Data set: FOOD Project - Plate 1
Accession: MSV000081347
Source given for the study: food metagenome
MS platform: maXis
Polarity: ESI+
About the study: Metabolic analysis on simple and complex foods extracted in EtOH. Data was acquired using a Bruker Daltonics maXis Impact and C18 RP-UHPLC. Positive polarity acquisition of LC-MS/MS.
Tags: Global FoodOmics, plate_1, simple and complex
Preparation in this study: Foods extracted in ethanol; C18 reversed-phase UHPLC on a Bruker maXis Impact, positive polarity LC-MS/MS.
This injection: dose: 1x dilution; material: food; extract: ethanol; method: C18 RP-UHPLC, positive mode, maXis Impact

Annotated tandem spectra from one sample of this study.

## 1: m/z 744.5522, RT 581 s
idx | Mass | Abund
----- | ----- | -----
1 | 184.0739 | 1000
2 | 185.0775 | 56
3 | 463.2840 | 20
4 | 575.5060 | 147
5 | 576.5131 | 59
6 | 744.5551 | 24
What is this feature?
The ion is C41H79NO8P+. Likely class: Glycerophospholipids. Estimated probability 0.99.

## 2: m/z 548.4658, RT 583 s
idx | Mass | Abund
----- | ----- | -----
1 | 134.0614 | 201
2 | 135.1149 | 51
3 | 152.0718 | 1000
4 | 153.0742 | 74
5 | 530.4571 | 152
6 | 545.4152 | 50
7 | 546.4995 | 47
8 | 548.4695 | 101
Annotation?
C34H62NO4+; most likely C34H61NO4 as [M+H]+. No structure assigned. Estimated probability 0.99.
Chance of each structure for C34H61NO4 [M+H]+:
  CCCCCCCCCCCCCCCCCCCCCCCCCC(=O)NCC(O)c1ccc(O)c(O)c1 (in silico), p=21%
  other, p=79%

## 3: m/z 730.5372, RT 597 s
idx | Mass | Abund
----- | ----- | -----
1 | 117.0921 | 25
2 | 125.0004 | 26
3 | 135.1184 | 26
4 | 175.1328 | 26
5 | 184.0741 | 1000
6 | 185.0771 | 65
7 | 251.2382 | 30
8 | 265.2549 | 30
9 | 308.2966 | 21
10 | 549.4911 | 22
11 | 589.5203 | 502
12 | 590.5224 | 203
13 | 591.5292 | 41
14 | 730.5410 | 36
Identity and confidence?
The ion is C40H77NO8P+. Estimated probability 0.99.

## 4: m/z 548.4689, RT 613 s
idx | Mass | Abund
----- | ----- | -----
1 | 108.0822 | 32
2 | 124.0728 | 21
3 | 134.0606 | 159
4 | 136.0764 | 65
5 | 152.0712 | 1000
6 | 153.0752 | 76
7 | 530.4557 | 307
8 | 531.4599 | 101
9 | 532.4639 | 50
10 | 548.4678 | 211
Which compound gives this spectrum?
C34H62NO4+; most likely C34H61NO4 as [M+H]+. No structure assigned. Estimated probability 0.98.
Chance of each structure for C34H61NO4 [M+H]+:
  CCCCCCCCCCCCCCCCCCCCCCCCCC(=O)NCC(O)c1ccc(O)c(O)c1 (in silico), p=21%
  other, p=79%

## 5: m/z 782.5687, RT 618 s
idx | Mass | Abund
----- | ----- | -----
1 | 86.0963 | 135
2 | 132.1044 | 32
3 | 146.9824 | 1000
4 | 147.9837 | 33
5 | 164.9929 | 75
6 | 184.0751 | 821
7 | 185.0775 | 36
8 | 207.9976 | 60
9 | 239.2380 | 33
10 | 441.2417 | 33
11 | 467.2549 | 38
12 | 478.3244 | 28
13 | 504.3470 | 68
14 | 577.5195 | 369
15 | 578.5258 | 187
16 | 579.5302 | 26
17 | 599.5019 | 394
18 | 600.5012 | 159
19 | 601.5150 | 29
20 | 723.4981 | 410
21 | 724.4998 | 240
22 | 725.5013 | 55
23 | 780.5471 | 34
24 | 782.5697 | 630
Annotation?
[M+Na]+ of PC 34:1, C42H82NO8P. Estimated probability 0.93.

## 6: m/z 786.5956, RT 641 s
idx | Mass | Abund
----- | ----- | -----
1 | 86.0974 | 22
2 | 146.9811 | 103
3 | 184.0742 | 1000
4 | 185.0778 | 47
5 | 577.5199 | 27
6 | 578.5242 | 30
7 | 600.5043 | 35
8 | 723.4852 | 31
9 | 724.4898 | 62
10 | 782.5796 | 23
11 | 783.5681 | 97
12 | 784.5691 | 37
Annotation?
Unknown.

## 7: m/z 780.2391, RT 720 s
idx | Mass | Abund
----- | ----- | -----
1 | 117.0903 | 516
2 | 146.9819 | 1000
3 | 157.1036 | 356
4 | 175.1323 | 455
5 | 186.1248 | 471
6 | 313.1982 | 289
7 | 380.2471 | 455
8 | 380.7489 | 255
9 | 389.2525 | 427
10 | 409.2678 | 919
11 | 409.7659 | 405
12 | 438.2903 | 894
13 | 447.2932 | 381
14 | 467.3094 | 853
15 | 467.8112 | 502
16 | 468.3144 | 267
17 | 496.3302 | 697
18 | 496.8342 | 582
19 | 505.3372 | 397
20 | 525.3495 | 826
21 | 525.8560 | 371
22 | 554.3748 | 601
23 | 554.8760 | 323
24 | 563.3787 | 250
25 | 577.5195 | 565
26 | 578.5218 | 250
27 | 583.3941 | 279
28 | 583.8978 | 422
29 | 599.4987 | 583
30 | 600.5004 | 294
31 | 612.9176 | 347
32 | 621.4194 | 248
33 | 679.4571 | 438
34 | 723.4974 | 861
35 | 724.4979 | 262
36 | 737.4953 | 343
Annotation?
No confident match or formula.

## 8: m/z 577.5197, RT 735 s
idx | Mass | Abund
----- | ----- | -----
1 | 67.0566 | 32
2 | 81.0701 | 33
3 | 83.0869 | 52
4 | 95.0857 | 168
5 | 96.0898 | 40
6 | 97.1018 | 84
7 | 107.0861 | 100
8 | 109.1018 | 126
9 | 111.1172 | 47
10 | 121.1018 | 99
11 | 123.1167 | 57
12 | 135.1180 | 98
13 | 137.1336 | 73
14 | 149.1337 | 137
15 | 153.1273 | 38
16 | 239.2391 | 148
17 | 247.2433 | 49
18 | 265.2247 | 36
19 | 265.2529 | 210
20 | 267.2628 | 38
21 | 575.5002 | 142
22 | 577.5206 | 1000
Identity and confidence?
The ion is C37H69O4+. Estimated probability 0.99.
